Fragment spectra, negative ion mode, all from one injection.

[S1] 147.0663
57.0344=12 C3H5O- loss of C3H6O3, 59.0137=14 C2H3O2- loss of C4H8O2, 70.8875=5, 71.0137=9 C3H3O2- loss of C3H8O2, 71.0501=82 C4H7O- loss of C2H4O3, 72.9930=49 C2HO3- loss of C4H10O, 75.0086=19 C2H3O3- loss of C4H8O, 83.0502=5 C5H7O- loss of CH2O2 + H2O, 85.0294=27 C4H5O2- loss of C2H6O2, 87.0087=43 C3H3O3- loss of C3H8O, 101.0608=14 C5H9O2- loss of CH2O2, 103.0403=4 C4H7O3- loss of C2H4O, 129.0194=11, 129.0560=4 C6H9O3- loss of H2O, 147.0661=100 C6H11O4- (precursor)
What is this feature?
Ion formula C6H11O4-; adduct and structure open. CE 27.5.

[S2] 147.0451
59.0137=52 C2H3O2- loss of C7H4, 71.0138=100 C3H3O2- loss of C6H4, 72.9929=8, 75.0085=20, 83.0141=6 C4H3O2- loss of C5H4, 84.9930=12, 85.0299=5, 89.0242=7, 99.0088=38, 101.0242=11, 101.0401=6 C8H5- loss of CH2O2, 119.0500=8 C8H7O- loss of CO, 129.0190=9, 147.0448=67 C9H7O2- (precursor)
Which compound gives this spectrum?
Ion formula C9H7O2-; adduct and structure open. CE 27.5.

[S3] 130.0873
57.0343=1 C3H5O- loss of C3H7NO, 71.0137=3 C3H3O2- loss of C3H9N, 73.0294=4 C3H5O2- loss of C3H7N, 84.0819=1 C5H10N- loss of CH2O2, 85.0296=3 C4H5O2- loss of C2H7N, 87.0452=2 C4H7O2- loss of C2H5N, 88.0404=2 C3H6NO2- loss of C3H6, 104.9694=1, 130.0873=100 C6H12NO2- (precursor)
Annotation?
Ion formula C6H12NO2-; adduct and structure open. Class: Carboxylic acids and derivatives. CE 27.5.

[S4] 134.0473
85.0296=1, 92.0254=7 C4H2N3- loss of CH2N2, 107.0363=26 C4H3N4- loss of HCN, 134.0472=100 C5H4N5- (precursor)
Which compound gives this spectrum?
Ion formula C5H4N5-; adduct and structure open. CE 27.5.

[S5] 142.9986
53.0031=12 C3HO- loss of C2H2O4, 59.0138=5 C2H3O2- loss of C3O3, 68.9979=5 C3HO2- loss of C2H2O3, 71.0138=41 C3H3O2- loss of C2O3, 80.9980=5 C4HO2- loss of CH2O3, 83.0139=3, 87.0087=7 C3H3O3- loss of C2O2, 96.0041=3, 96.9930=14 C4HO3- loss of CH2O2, 112.9881=22 C4HO4- loss of CH2O, 115.0037=4 C4H3O4- loss of CO, 124.9879=50, 140.9828=13, 142.9985=100 C5H3O5- (precursor)
What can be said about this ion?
Ion formula C5H3O5-; adduct and structure open. CE 27.5.

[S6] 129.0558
55.0188=22 C3H3O- loss of C3H6O2, 57.0344=30 C3H5O- loss of C3H4O2, 59.0136=31 C2H3O2- loss of C4H6O, 67.0188=37 C4H3O- loss of C2H6O2, 68.9981=14 C3HO2- loss of C3H8O, 71.0141=21 C3H3O2- loss of C3H6O, 72.9928=11 C2HO3- loss of C4H8, 73.0295=27 C3H5O2- loss of C3H4O, 83.0501=28 C5H7O- loss of CH2O2, 85.0295=61 C4H5O2- loss of C2H4O, 85.0660=21 C5H9O- loss of CO2, 101.0248=20 C4H5O3- loss of C2H4, 111.0449=15 C6H7O2- loss of H2O, 129.0556=100 C6H9O3- (precursor)
Annotation?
Ion formula C6H9O3-; adduct and structure open. CE 27.5.

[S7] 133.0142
71.0138=59 C3H3O2- loss of CH2O3, 72.9930=13 C2HO3- loss of C2H4O2, 89.0244=7 C3H5O3- loss of CO2, 115.0036=100 C4H3O4- loss of H2O, 133.0141=28 C4H5O5- (precursor)
Which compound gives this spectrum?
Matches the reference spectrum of Malic acid. Formula C4H6O5, ion [M-H]-, structure O=C(O)CC(O)C(=O)O. Belongs to Hydroxy acids and derivatives. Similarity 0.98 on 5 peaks. CE 27.5.

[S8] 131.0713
59.0137=100 C2H3O2- loss of C4H8O, 71.0137=10 C3H3O2- loss of C3H8O, 73.0294=19 C3H5O2- loss of C3H6O, 85.0295=8 C4H5O2- loss of C2H6O, 85.0659=12 C5H9O- loss of CH2O2, 87.0451=6 C4H7O2- loss of C2H4O, 131.0713=17 C6H11O3- (precursor)
Annotation?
Ion formula C6H11O3-; adduct and structure open. CE 27.5.

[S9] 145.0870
97.0658=5 C6H9O- loss of CH4O2, 99.0815=100 C6H11O- loss of CH2O2, 145.0869=56 C7H13O3- (precursor)
What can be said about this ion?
Ion formula C7H13O3-; adduct and structure open. CE 27.5.

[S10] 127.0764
55.9220=6, 83.0500=6 C5H7O- loss of C2H4O, 85.0296=11 C4H5O2- loss of C3H6, 99.0450=5 C5H7O2- loss of C2H4, 127.0764=100 C7H11O2- (precursor)
Best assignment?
Likely formula C7H12O2 ([M-H]-, ion C7H11O2-). CE 27.5.
Structure candidates for C7H12O2 [M-H]-, most likely first: 2-heptenoic acid, CCCCC=CC(=O)O (0.37); 1,2-dimethylcyclobutane-1-carboxylic acid, CC1CCC1(C)C(=O)O (0.23); 2,4-dimethylcyclobutane-1-carboxylic acid, CC1CC(C)C1C(=O)O (0.07); something else (0.33)

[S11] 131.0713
85.0658=100 C5H9O- loss of CH2O2, 131.0713=60 C6H11O3- (precursor)
Best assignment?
Ion formula C6H11O3-; adduct and structure open. Class: Fatty Acyls. CE 27.5.

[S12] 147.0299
57.0345=22 C3H5O- loss of C2H2O4, 59.0138=33 C2H3O2- loss of C3H4O3, 71.0138=16 C3H3O2- loss of C2H4O3, 71.0502=100, 72.9931=27 C2HO3- loss of C3H6O2, 75.0086=16 C2H3O3- loss of C3H4O2, 85.0295=60 C4H5O2- loss of CH2O3, 87.0087=81 C3H3O3- loss of C2H4O2, 99.0089=6 C4H3O3- loss of CH4O2, 101.0246=5 C4H5O3- loss of CH2O2, 101.0609=33, 103.0402=9 C4H7O3- loss of CO2, 129.0196=17 C5H5O4- loss of H2O, 129.0559=5, 147.0300=34 C5H7O5- (precursor)
What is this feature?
Ion formula C5H7O5-; adduct and structure open. CE 27.5.

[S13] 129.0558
50.9117=3, 55.0187=11 C3H3O- loss of C3H6O2, 57.0345=16 C3H5O- loss of C3H4O2, 59.0137=5 C2H3O2- loss of C4H6O, 67.0190=19 C4H3O- loss of C2H6O2, 68.9983=7 C3HO2- loss of C3H8O, 71.0137=12 C3H3O2- loss of C3H6O, 72.9930=13 C2HO3- loss of C4H8, 73.0294=7 C3H5O2- loss of C3H4O, 79.9573=9, 83.0143=4 C4H3O2- loss of C2H6O, 83.0502=75 C5H7O- loss of CH2O2, 85.0293=24 C4H5O2- loss of C2H4O, 85.0657=8 C5H9O- loss of CO2, 87.0086=4 C3H3O3- loss of C3H6, 88.0403=11, 101.0244=4 C4H5O3- loss of C2H4, 103.1415=3, 107.0675=3, 111.0085=6, 111.0451=26 C6H7O2- loss of H2O, 129.0556=100 C6H9O3- (precursor)
What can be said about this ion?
Ion formula C6H9O3-; adduct and structure open. CE 27.5.

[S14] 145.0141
57.0344=18 C3H5O- loss of C2O4, 59.0137=17 C2H3O2- loss of C3H2O3, 71.0138=46 C3H3O2- loss of C2H2O3, 72.9929=13 C2HO3- loss of C3H4O2, 73.0294=22 C3H5O2- loss of C2O3, 83.0137=22 C4H3O2- loss of CH2O3, 87.0085=29 C3H3O3- loss of C2H2O2, 99.0086=6 C4H3O3- loss of CH2O2, 101.0243=100 C4H5O3- loss of CO2, 102.0560=18, 112.9875=10 C4HO4- loss of CH4O, 115.0038=31 C4H3O4- loss of CH2O, 115.0105=6, 127.0036=23 C5H3O4- loss of H2O, 128.0349=16, 136.0787=6, 145.0142=27 C5H5O5- (precursor)
Which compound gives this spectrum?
Ion formula C5H5O5-; adduct and structure open. CE 27.5.

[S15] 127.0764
57.0341=5 C3H5O- loss of C4H6O, 83.0503=6 C5H7O- loss of C2H4O, 85.0294=8 C4H5O2- loss of C3H6, 86.9488=5, 103.9028=5, 105.9951=7, 127.0763=100 C7H11O2- (precursor)
Best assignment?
Likely formula C7H12O2 ([M-H]-, ion C7H11O2-). CE 27.5.
Structure candidates for C7H12O2 [M-H]-, most likely first: Cyclohexanecarboxylic acid, O=C(O)C1CCCCC1 (0.44); 2-heptenoic acid, CCCCC=CC(=O)O (0.22); 1,2-dimethylcyclobutane-1-carboxylic acid, CC1CCC1(C)C(=O)O (0.09); something else (0.25)

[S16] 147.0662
59.0137=8 C2H3O2- loss of C4H8O2, 71.0137=17 C3H3O2- loss of C3H8O2, 71.0501=100 C4H7O- loss of C2H4O3, 99.0087=8 C4H3O3- loss of C2H8O, 147.0661=53 C6H11O4- (precursor)
Identity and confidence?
Ion formula C6H11O4-; adduct and structure open. CE 27.5.

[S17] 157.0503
83.0501=5 C5H7O- loss of C2H2O3, 95.0502=100 C6H7O- loss of CH2O3, 157.0504=58 C7H9O4- (precursor)
What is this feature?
Likely formula C7H10O4 ([M-H]-, ion C7H9O4-). CE 27.5.
Structure candidates for C7H10O4 [M-H]-, most likely first: 4-hydroxy-3-oxocyclohexane-1-carboxylic acid, O=C1CC(C(=O)O)CCC1O (0.12); something else (0.88)

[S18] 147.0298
57.0344=27 C3H5O- loss of C2H2O4, 59.0137=34 C2H3O2- loss of C3H4O3, 71.0137=21 C3H3O2- loss of C2H4O3, 71.0501=89, 72.9930=25 C2HO3- loss of C3H6O2, 73.0657=6, 75.0087=14 C2H3O3- loss of C3H4O2, 83.0137=4 C4H3O2- loss of CH2O2 + H2O, 83.0502=12, 85.0294=65 C4H5O2- loss of CH2O3, 87.0087=100 C3H3O3- loss of C2H4O2, 99.0088=7 C4H3O3- loss of CH4O2, 99.0448=5, 101.0245=6 C4H5O3- loss of CH2O2, 101.0608=42, 103.0400=9 C4H7O3- loss of CO2, 129.0192=25 C5H5O4- loss of H2O, 147.0296=42 C5H7O5- (precursor)
What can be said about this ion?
Best ion formula, uncertain: C5H7O5-. CE 27.5.

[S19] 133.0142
71.0138=71 C3H3O2- loss of CH2O3, 72.9930=16 C2HO3- loss of C2H4O2, 89.0244=8 C3H5O3- loss of CO2, 115.0036=100 C4H3O4- loss of H2O, 133.0142=27 C4H5O5- (precursor)
What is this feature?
Ion formula C4H5O5-; adduct and structure open. Class: Hydroxy acids and derivatives. CE 27.5.

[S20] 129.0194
55.0187=12 C3H3O- loss of C2H2O3, 57.0344=49 C3H5O- loss of C2O3, 59.9969=5, 67.0189=100 C4H3O- loss of CH2O3, 68.9981=18 C3HO2- loss of C2H4O2, 70.9352=11, 70.9386=8, 71.0137=12 C3H3O2- loss of C2H2O2, 72.9929=8 C2HO3- loss of C3H4O, 73.0296=5 C3H5O2- loss of C2O2, 81.0137=5, 83.0141=7 C4H3O2- loss of CH2O2, 85.0294=23 C4H5O2- loss of CO2, 87.0087=9 C3H3O3- loss of C2H2O, 88.0405=10, 99.0089=7 C4H3O3- loss of CH2O, 113.1317=5, 129.0190=25 C5H5O4- (precursor)
Identity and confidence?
Ion formula C5H5O4-; adduct and structure open. CE 27.5.

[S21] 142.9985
53.0032=14 C3HO- loss of C2H2O4, 59.0136=7 C2H3O2- loss of C3O3, 68.9981=4 C3HO2- loss of C2H2O3, 71.0138=36 C3H3O2- loss of C2O3, 73.9344=2, 80.9984=3 C4HO2- loss of CH2O3, 85.0296=4, 87.0087=10 C3H3O3- loss of C2O2, 96.9931=13 C4HO3- loss of CH2O2, 112.9881=24 C4HO4- loss of CH2O, 115.0033=6 C4H3O4- loss of CO, 124.9880=47, 125.0241=2, 135.8734=3, 140.9830=8, 142.9984=100 C5H3O5- (precursor)
What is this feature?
Ion formula C5H3O5-; adduct and structure open. CE 27.5.

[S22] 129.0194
55.0187=12 C3H3O- loss of C2H2O3, 57.0345=56 C3H5O- loss of C2O3, 67.0189=100 C4H3O- loss of CH2O3, 71.0138=10 C3H3O2- loss of C2H2O2, 72.9930=9 C2HO3- loss of C3H4O, 73.0294=5 C3H5O2- loss of C2O2, 83.0138=9 C4H3O2- loss of CH2O2, 83.0502=24, 84.1155=5, 85.0294=23 C4H5O2- loss of CO2, 85.0655=7, 88.0403=37, 111.0451=9, 129.0190=17 C5H5O4- (precursor)
Which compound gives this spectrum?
Ion formula C5H5O4-; adduct and structure open. CE 27.5.

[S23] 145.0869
99.0815=100 C6H11O- loss of CH2O2, 145.0869=56 C7H13O3- (precursor)
Best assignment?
Ion formula C7H13O3-; adduct and structure open. CE 27.5.

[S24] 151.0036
59.0136=6, 67.0188=16 C4H3O- loss of C3O3, 69.0345=10, 71.0137=7, 73.0295=4, 79.0188=9 C5H3O- loss of C2O3, 81.0345=29, 89.0244=4, 95.0138=60 C5H3O2- loss of C2O2, 97.0295=7, 101.0242=7, 107.0138=82, 107.0503=5, 108.0220=24, 123.0088=100, 123.0450=6, 125.0244=50, 136.0164=22, 151.0036=23 C7H3O4- (precursor)
Which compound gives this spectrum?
Likely formula C7H4O4 ([M-H]-, ion C7H3O4-). CE 27.5.
Structure candidates for C7H4O4 [M-H]-, most likely first: 2,5-dihydroxy-7-oxabicyclo[4.2.0]octa-1,3,5-trien-8-one, O=C1Oc2c(O)ccc(O)c21 (0.06); 2,3-dihydroxy-7-oxabicyclo[4.2.0]octa-1(6),2,4-trien-8-one, O=C1Oc2ccc(O)c(O)c21 (0.04); something else (0.90)

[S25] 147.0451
70.9957=14, 103.0551=17 C8H7- loss of CO2, 119.0499=17 C8H7O- loss of CO, 124.0384=6, 147.0450=100 C9H7O2- (precursor)
Which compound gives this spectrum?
Ion formula C9H7O2-; adduct and structure open. CE 27.5.

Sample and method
Source given for the study: Salix chienii
Mass spectrometer: Q Exactive
Study: Reference metabolome of Salix chienii, several tissues, redundant spectra removed
